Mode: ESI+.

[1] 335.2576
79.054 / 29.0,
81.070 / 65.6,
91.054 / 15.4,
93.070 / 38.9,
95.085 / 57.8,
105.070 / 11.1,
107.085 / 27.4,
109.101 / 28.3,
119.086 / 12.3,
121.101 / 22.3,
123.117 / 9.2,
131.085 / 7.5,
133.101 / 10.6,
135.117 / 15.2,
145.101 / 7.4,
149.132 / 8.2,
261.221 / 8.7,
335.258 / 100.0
The ion is C21H35O3+. Confidence 1.00. Retention 4.9 min.
Annotated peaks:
335.258: C21H35O3+ (precursor)
261.221: C18H29O+ (C3H6O2 lost)
149.132: C11H17+ (C10H18O3 lost)
145.101: C11H13+ (C10H22O3 lost)
131.085: C10H11+
119.086: C9H11+
109.101: C8H13+
107.085: C8H11+
105.070: C8H9+
95.085: C7H11+
93.070: C7H9+
91.054: C7H7+
81.070: C6H9+
79.054: C6H7+

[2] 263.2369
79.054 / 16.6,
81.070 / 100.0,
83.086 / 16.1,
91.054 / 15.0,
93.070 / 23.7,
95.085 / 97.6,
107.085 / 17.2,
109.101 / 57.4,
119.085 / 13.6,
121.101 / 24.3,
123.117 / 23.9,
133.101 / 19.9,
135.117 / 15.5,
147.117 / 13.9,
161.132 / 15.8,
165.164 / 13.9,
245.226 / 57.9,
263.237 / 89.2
The ion is C18H31O+. Class: Fatty Acyls. Confidence 1.00. Retention 5.5 min.
Annotated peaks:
263.237: C18H31O+ (precursor)
245.226: C18H29+ (H2O lost)
165.164: C12H21+ (C6H10O lost)
161.132: C12H17+ (C6H14O lost)
119.085: C9H11+ (C9H20O lost)
109.101: C8H13+ (C10H18O lost)
107.085: C8H11+ (C10H20O lost)
95.085: C7H11+ (C11H20O lost)
93.070: C7H9+ (C11H22O lost)
91.054: C7H7+ (C11H24O lost)
83.086: C6H11+ (C12H20O lost)
81.070: C6H9+ (C12H22O lost)
79.054: C6H7+ (C12H24O lost)

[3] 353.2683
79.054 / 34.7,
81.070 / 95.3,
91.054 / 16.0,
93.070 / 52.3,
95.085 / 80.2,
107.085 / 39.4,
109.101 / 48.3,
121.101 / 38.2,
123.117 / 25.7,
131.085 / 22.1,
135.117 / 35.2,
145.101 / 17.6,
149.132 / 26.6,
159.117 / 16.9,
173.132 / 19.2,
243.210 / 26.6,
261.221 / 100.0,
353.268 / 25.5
The ion is C21H37O4+. Class: Fatty Acyls. Confidence 1.00. Retention 4.8 min.
Annotated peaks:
353.268: C21H37O4+ (precursor)
261.221: C18H29O+ (C3H8O3 lost)
243.210: C18H27+ (C3H10O4 lost)
173.132: C13H17+ (C8H20O4 lost)
159.117: C12H15+ (C9H22O4 lost)
149.132: C11H17+
145.101: C11H13+
131.085: C10H11+
109.101: C8H13+
107.085: C8H11+
95.085: C7H11+
93.070: C7H9+
91.054: C7H7+
81.070: C6H9+
79.054: C6H7+

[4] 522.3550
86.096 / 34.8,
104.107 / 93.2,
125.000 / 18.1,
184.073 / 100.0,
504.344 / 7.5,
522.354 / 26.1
Lipid: LPC 18:1 (C26H52NO7P, [M+H]+). The chain is known only by its carbons and double bonds. Retention 5.6 min.
Annotated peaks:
522.354: C26H53NO7P+ (precursor)
504.344: C26H51NO6P+ (H2O lost)
184.073: C5H15NO4P+
125.000: C2H6O4P+
104.107: C5H14NO+
86.096: C5H12N+

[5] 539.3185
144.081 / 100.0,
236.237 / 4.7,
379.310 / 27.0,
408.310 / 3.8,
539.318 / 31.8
Unknown. Retention 5.7 min.

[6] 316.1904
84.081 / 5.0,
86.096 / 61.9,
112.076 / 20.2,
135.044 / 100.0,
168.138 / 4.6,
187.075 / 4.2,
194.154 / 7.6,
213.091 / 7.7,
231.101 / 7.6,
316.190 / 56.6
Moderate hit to piperettine, O=C(CCCCC=Cc1ccc2c(c1)OCO2)N1CCCCC1; C19H25NO3 as [M+H]+. The formula is firmer than the structure. Retention 4.8 min.
Annotated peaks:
316.190: C19H26NO3+ (precursor)
231.101: C14H15O3+ (C5H11N lost)
213.091: C14H13O2+ (C5H13NO lost)
194.154: C12H20NO+ (C7H6O2 lost)
187.075: C12H11O2+ (C7H15NO lost)
135.044: C8H7O2+ (C11H19NO lost)
112.076: C6H10NO+
86.096: C5H12N+
84.081: C5H10N+

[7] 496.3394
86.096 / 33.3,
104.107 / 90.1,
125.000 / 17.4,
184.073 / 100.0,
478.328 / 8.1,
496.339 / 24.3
LPC 16:0, C24H50NO7P, [M+H]+; lysophosphatidylcholine by its class-specific fragments. The spectrum gives chain length, not branching or attachment site. Retention 5.3 min.
Annotated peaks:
496.339: C24H51NO7P+ (precursor)
478.328: C24H49NO6P+ (H2O lost)
184.073: C5H15NO4P+
125.000: C2H6O4P+
104.107: C5H14NO+
86.096: C5H12N+

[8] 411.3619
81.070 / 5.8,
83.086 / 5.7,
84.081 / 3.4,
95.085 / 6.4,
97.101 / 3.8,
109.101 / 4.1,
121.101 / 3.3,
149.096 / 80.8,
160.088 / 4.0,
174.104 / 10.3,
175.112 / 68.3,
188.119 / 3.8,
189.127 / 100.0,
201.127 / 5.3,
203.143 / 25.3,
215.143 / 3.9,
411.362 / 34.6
The ion is C29H47O+. Class: Prenol lipids. Confidence 0.99. Retention 5.6 min.
Annotated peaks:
411.362: C29H47O+ (precursor)
203.143: C14H19O+
201.127: C14H17O+
189.127: C13H17O+
175.112: C12H15O+
174.104: C12H14O+•
149.096: C10H13O+
109.101: C8H13+
95.085: C7H11+
83.086: C6H11+
81.070: C6H9+

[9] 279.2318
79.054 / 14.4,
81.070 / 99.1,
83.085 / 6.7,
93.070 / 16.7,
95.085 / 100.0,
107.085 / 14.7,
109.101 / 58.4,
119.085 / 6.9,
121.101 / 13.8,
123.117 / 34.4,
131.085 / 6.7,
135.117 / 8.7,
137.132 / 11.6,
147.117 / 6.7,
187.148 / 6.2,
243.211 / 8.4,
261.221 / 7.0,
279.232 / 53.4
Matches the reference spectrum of FA 18:3: C18H30O2, ion [M+H]+. The chain is known only by its carbons and double bonds. Retention 4.8 min.
Annotated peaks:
279.232: C18H31O2+ (precursor)
261.221: C18H29O+ (H2O lost)
243.211: C18H27+ (2 H2O lost)
137.132: C10H17+ (C8H14O2 lost)
131.085: C10H11+ (C8H20O2 lost)
119.085: C9H11+ (C9H20O2 lost)
109.101: C8H13+ (C10H18O2 lost)
107.085: C8H11+ (C10H20O2 lost)
95.085: C7H11+ (C11H20O2 lost)
93.070: C7H9+ (C11H22O2 lost)
83.085: C6H11+ (C12H20O2 lost)
81.070: C6H9+ (C12H22O2 lost)
79.054: C6H7+

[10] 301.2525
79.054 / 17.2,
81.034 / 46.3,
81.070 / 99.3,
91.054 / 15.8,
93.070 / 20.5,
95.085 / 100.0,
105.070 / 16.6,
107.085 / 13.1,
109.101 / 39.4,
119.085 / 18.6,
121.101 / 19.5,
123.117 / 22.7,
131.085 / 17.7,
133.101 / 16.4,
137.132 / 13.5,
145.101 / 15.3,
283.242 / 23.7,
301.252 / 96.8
The ion is C21H33O+. Confidence 0.99. Retention 5.7 min.
Annotated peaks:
301.252: C21H33O+ (precursor)
283.242: C21H31+ (H2O lost)
145.101: C11H13+ (C10H20O lost)
137.132: C10H17+ (C11H16O lost)
131.085: C10H11+ (C11H22O lost)
119.085: C9H11+ (C12H22O lost)
109.101: C8H13+ (C13H20O lost)
107.085: C8H11+ (C13H22O lost)
105.070: C8H9+ (C13H24O lost)
95.085: C7H11+
93.070: C7H9+
91.054: C7H7+
81.070: C6H9+
81.034: C5H5O+
79.054: C6H7+

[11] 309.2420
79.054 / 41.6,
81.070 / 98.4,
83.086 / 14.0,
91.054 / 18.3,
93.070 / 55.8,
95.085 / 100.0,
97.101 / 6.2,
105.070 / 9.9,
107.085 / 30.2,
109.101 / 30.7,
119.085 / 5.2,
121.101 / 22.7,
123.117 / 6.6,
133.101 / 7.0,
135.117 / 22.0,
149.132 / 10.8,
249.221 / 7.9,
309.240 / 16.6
Level 3: related to the [M+H-H2O]+ ion of Avocadene 1-acetate, C=CCCCCCCCCCCCC(O)CC(O)COC(C)=O, with -H2 (-2.0157 Da). That gives C19H33O3+. The formula is firmer than the structure. Retention 5.3 min.
Annotated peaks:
309.240: C19H33O3+ (precursor)
249.221: C17H29O+ (C2H4O2 lost)
149.132: C11H17+ (C8H16O3 lost)
119.085: C9H11+ (C10H22O3 lost)
109.101: C8H13+
107.085: C8H11+
105.070: C8H9+
97.101: C7H13+
95.085: C7H11+
93.070: C7H9+
91.054: C7H7+
83.086: C6H11+
81.070: C6H9+
79.054: C6H7+

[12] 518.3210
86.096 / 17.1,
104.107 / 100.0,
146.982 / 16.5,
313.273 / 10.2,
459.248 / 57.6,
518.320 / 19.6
[M+Na]+ of LPC 16:0, C24H50NO7P; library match, given at the level the spectrum supports. Class: lysophosphatidylcholine. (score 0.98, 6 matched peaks). Retention 5.3 min.
Annotated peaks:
518.320: C24H50NNaO7P+ (precursor)
459.248: C21H41NaO7P+ (C3H9N lost)
313.273: C19H37O3+
146.982: C2H5NaO4P+
104.107: C5H14NO+
86.096: C5H12N+

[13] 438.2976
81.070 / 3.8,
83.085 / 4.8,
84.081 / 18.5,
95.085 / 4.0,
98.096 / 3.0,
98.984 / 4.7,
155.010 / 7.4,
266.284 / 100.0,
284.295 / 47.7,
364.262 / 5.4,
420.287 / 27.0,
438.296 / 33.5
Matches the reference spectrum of LPE O-16:1: C21H44NO6P, ion [M+H]+. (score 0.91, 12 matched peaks). Retention 5.6 min.
Annotated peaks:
438.296: C21H45NO6P+ (precursor)
420.287: C21H43NO5P+ (H2O lost)
364.262: C18H39NO4P+ (C3H6O2 lost)
284.295: C18H38NO+ (C3H7O5P lost)
266.284: C18H36N+ (C3H9O6P lost)
155.010: C3H8O5P+
98.984: H4O4P+
98.096: C6H12N+
95.085: C7H11+
84.081: C5H10N+
83.085: C6H11+
81.070: C6H9+

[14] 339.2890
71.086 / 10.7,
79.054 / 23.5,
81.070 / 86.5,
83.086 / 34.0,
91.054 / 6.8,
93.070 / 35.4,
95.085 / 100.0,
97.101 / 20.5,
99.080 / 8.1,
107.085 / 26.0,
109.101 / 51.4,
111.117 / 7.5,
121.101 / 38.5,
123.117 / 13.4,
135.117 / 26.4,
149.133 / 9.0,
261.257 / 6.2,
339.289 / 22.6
The ion is C21H39O3+. Class: Glycerolipids. Confidence 1.00. Retention 4.9 min.
Annotated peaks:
339.289: C21H39O3+ (precursor)
261.257: C19H33+ (C2H6O3 lost)
149.133: C11H17+ (C10H22O3 lost)
111.117: C8H15+
109.101: C8H13+
107.085: C8H11+
99.080: C6H11O+
97.101: C7H13+
95.085: C7H11+
93.070: C7H9+
91.054: C7H7+
83.086: C6H11+
81.070: C6H9+
79.054: C6H7+
71.086: C5H11+

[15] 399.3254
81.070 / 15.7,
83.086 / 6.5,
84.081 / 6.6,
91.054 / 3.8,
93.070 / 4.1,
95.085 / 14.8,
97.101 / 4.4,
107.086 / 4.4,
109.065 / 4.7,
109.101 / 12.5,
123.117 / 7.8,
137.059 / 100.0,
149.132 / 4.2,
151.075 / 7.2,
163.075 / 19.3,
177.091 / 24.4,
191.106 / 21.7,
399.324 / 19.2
The ion is C27H43O2+. Class: Prenol lipids. Confidence 0.99. Retention 5.8 min.
Annotated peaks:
399.324: C27H43O2+ (precursor)
191.106: C12H15O2+
177.091: C11H13O2+
163.075: C10H11O2+
151.075: C9H11O2+
149.132: C11H17+
137.059: C8H9O2+
109.101: C8H13+
109.065: C7H9O+
107.086: C8H11+
97.101: C7H13+
95.085: C7H11+
93.070: C7H9+
83.086: C6H11+
81.070: C6H9+

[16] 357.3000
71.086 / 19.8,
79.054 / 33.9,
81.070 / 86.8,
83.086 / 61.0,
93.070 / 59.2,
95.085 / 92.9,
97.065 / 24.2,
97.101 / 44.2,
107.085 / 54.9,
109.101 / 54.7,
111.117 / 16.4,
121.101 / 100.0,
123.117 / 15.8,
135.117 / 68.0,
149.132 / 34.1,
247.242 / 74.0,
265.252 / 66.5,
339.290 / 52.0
Lipid MG 18:1 (C21H40O4, [M+H]+), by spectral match. (monoacylglycerol). Retention 5.4 min.
Annotated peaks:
339.290: C21H39O3+ (H2O lost)
265.252: C18H33O+ (C3H8O3 lost)
247.242: C18H31+ (C3H10O4 lost)
149.132: C11H17+
111.117: C8H15+
109.101: C8H13+
107.085: C8H11+
97.101: C7H13+
97.065: C6H9O+
95.085: C7H11+
93.070: C7H9+
83.086: C6H11+
81.070: C6H9+
79.054: C6H7+

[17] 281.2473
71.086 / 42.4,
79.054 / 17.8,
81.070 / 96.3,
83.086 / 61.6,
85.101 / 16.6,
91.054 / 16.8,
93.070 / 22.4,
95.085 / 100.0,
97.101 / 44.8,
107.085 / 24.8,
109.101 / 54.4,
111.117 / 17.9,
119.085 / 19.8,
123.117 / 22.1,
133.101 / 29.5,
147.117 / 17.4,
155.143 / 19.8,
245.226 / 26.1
The ion is C18H33O2+. Class: Fatty Acyls. Confidence 1.00. Retention 4.8 min.
Annotated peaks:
245.226: C18H29+ (2 H2O lost)
155.143: C10H19O+ (C8H14O lost)
119.085: C9H11+ (C9H22O2 lost)
111.117: C8H15+ (C10H18O2 lost)
109.101: C8H13+ (C10H20O2 lost)
107.085: C8H11+ (C10H22O2 lost)
97.101: C7H13+ (C11H20O2 lost)
95.085: C7H11+ (C11H22O2 lost)
93.070: C7H9+ (C11H24O2 lost)
91.054: C7H7+ (C11H26O2 lost)
85.101: C6H13+ (C12H20O2 lost)
83.086: C6H11+ (C12H22O2 lost)
81.070: C6H9+
79.054: C6H7+
71.086: C5H11+

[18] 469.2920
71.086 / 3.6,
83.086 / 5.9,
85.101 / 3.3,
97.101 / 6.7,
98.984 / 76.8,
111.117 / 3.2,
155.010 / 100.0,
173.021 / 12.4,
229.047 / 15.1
Lipid LPG O-16:1 (C22H45O8P, [M+H]+); chains and positions are not fixed. Confidence 0.93. Retention 5.6 min.
Annotated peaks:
229.047: C6H14O7P+
173.021: C3H10O6P+
155.010: C3H8O5P+
98.984: H4O4P+
97.101: C7H13+
83.086: C6H11+

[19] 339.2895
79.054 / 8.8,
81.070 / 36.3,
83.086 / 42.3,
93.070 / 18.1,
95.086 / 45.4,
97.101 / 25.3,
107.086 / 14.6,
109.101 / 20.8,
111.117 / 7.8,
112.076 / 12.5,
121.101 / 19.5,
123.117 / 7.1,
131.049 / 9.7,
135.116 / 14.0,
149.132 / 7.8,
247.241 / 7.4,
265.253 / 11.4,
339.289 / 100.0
The ion is C21H39O3+. Class: Glycerolipids. Confidence 1.00. Retention 5.4 min.
Annotated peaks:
339.289: C21H39O3+ (precursor)
265.253: C18H33O+ (C3H6O2 lost)
149.132: C11H17+ (C10H22O3 lost)
111.117: C8H15+
109.101: C8H13+
107.086: C8H11+
97.101: C7H13+
95.086: C7H11+
93.070: C7H9+
83.086: C6H11+
81.070: C6H9+
79.054: C6H7+

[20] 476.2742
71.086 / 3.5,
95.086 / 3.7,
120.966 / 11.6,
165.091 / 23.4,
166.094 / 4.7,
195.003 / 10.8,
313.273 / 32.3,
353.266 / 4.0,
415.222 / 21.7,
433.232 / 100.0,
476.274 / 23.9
Ion C21H44NNaO7P+, likely [M+Na]+ of C21H44NO7P; structure open. Class: Glycerophospholipids. Confidence 0.96. Retention 5.2 min.
Annotated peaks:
476.274: C21H44NNaO7P+ (precursor)
433.232: C19H39NaO7P+ (C2H5N lost)
415.222: C19H37NaO6P+ (C2H7NO lost)
313.273: C19H37O3+ (C2H7NNaO4P lost)
195.003: C3H9NaO6P+
165.091: C10H13O2+

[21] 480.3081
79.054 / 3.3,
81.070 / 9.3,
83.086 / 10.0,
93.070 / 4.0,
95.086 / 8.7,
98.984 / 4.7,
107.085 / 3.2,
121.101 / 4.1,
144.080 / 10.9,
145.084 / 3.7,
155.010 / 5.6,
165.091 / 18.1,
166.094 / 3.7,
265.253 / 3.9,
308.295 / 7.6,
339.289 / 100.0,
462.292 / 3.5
Level 3: LPE 18:1 | C23H46NO7P | [M+H]+. Double-bond position and branching are not determined. Retention 5.6 min.
Annotated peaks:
339.289: C21H39O3+ (C2H8NO4P lost)
308.295: C20H38NO+ (C3H9O6P lost)
165.091: C10H13O2+
155.010: C3H8O5P+
144.080: C10H10N+
98.984: H4O4P+
95.086: C7H11+
83.086: C6H11+
81.070: C6H9+

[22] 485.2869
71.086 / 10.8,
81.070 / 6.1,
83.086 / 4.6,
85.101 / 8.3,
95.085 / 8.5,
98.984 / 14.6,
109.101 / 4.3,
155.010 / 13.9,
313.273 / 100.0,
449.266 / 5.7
Level 3: C22H45O9P | [M+H]+ | LPG 16:0 or isomer. The spectrum gives chain length, not branching or attachment site. Class: lysophosphatidylglycerol. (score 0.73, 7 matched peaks). Retention 5.3 min.
Annotated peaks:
449.266: C22H42O7P+ (2 H2O lost)
313.273: C19H37O3+ (C3H9O6P lost)
155.010: C3H8O5P+
109.101: C8H13+

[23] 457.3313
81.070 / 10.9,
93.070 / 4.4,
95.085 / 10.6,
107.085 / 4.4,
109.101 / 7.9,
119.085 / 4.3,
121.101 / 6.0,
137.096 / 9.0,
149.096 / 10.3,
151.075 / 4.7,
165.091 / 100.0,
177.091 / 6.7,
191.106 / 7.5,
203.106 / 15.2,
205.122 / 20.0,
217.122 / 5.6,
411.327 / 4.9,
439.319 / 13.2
The ion is C29H45O4+. Class: Prenol lipids. Confidence 1.00. Retention 5.5 min.
Annotated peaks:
439.319: C29H43O3+ (H2O lost)
217.122: C14H17O2+
205.122: C13H17O2+
203.106: C13H15O2+
191.106: C12H15O2+
177.091: C11H13O2+
165.091: C10H13O2+
151.075: C9H11O2+
149.096: C10H13O+
137.096: C9H13O+
119.085: C9H11+
109.101: C8H13+
107.085: C8H11+
95.085: C7H11+
93.070: C7H9+
81.070: C6H9+

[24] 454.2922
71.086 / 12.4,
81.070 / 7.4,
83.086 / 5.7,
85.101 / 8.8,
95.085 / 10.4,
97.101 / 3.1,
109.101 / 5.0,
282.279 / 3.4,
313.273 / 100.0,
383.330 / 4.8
Fragments are those of a lysophosphatidylethanolamine. Mass fits LPE 16:0, C21H44NO7P, as [M+H]+. Branching and the place of the chain on the backbone are not determined. Retention 5.0 min.
Annotated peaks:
313.273: C19H37O3+ (C2H8NO4P lost)
109.101: C8H13+
95.085: C7H11+
85.101: C6H13+
83.086: C6H11+
81.070: C6H9+
71.086: C5H11+

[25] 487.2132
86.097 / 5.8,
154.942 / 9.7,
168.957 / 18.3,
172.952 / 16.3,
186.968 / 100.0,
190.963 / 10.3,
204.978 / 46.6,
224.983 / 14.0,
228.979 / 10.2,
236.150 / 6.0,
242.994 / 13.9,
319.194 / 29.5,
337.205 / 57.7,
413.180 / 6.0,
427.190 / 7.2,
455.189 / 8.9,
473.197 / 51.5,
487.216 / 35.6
Unknown. Retention 5.6 min.

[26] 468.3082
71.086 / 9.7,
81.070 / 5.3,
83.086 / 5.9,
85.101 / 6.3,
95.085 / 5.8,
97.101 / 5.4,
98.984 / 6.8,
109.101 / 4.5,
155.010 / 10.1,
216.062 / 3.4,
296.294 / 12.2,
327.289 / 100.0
Fragments are those of a lysophosphatidylethanolamine. Mass fits LPE 17:0, C22H46NO7P, as [M+H]+. Retention 5.8 min.
Annotated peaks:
327.289: C20H39O3+ (C2H8NO4P lost)
296.294: C19H38NO+ (C3H9O6P lost)
155.010: C3H8O5P+
109.101: C8H13+
98.984: H4O4P+
97.101: C7H13+
95.085: C7H11+
85.101: C6H13+
83.086: C6H11+
81.070: C6H9+
71.086: C5H11+

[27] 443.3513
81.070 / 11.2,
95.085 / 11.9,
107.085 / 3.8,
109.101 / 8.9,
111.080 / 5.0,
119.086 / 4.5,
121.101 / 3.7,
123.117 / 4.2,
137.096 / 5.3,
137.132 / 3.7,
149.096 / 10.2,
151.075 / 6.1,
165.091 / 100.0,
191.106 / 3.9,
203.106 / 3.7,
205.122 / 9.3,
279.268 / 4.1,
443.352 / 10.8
The ion is C29H47O3+. Class: Prenol lipids. Confidence 1.00. Retention 5.0 min.
Annotated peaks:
443.352: C29H47O3+ (precursor)
279.268: C19H35O+ (C10H12O2 lost)
205.122: C13H17O2+
165.091: C10H13O2+
151.075: C9H11O2+
149.096: C10H13O+
137.096: C9H13O+
119.086: C9H11+
111.080: C7H11O+
109.101: C8H13+
95.085: C7H11+
81.070: C6H9+

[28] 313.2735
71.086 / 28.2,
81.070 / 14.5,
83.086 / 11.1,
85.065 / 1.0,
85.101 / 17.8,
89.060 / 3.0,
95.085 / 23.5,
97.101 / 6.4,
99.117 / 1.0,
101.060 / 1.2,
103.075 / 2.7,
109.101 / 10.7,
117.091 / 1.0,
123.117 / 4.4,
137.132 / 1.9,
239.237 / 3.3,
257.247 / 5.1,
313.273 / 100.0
The ion is C19H37O3+. Class: Glycerolipids. Confidence 1.00. Retention 5.2 min.
Annotated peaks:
313.273: C19H37O3+ (precursor)
257.247: C16H33O2+ (C3H4O lost)
239.237: C16H31O+ (C3H6O2 lost)
137.132: C10H17+ (C9H20O3 lost)
109.101: C8H13+
103.075: C5H11O2+
101.060: C5H9O2+
97.101: C7H13+
95.085: C7H11+
85.101: C6H13+
83.086: C6H11+
81.070: C6H9+
71.086: C5H11+

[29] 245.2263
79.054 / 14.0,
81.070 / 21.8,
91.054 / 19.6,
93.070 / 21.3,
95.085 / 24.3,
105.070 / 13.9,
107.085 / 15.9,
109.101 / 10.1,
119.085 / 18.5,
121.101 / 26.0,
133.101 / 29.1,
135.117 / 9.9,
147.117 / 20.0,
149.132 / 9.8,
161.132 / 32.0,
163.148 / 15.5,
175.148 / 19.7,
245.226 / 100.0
The ion is C18H29+. Confidence 1.00. Retention 5.5 min.
Annotated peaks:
245.226: C18H29+ (precursor)
175.148: C13H19+ (C5H10 lost)
163.148: C12H19+ (C6H10 lost)
161.132: C12H17+ (C6H12 lost)
149.132: C11H17+ (C7H12 lost)
119.085: C9H11+ (C9H18 lost)
109.101: C8H13+ (C10H16 lost)
107.085: C8H11+ (C10H18 lost)
105.070: C8H9+ (C10H20 lost)
95.085: C7H11+ (C11H18 lost)
93.070: C7H9+ (C11H20 lost)
91.054: C7H7+ (C11H22 lost)
81.070: C6H9+ (C12H20 lost)
79.054: C6H7+ (C12H22 lost)

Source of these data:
The study covers: Homo sapiens, Solanum lycopersicum
Acquired on: Q Exactive
Study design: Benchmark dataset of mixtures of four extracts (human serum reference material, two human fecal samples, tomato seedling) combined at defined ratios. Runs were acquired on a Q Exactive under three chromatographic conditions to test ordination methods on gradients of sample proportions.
Run details: extract: 70/30 methanol/water, SPE; method: C18-RTshift chromatography, positive mode, Q Exactive; material: mixture of extracts; group: mixture percent fecal 1_fecal 2_tomato_serum: 25_0_75_0
Data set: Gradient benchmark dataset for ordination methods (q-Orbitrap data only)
Keywords: non-targeted LC-MS/MS, metabolomics, Benchmarking dataset, Gradient benchmarking dataset
Accession: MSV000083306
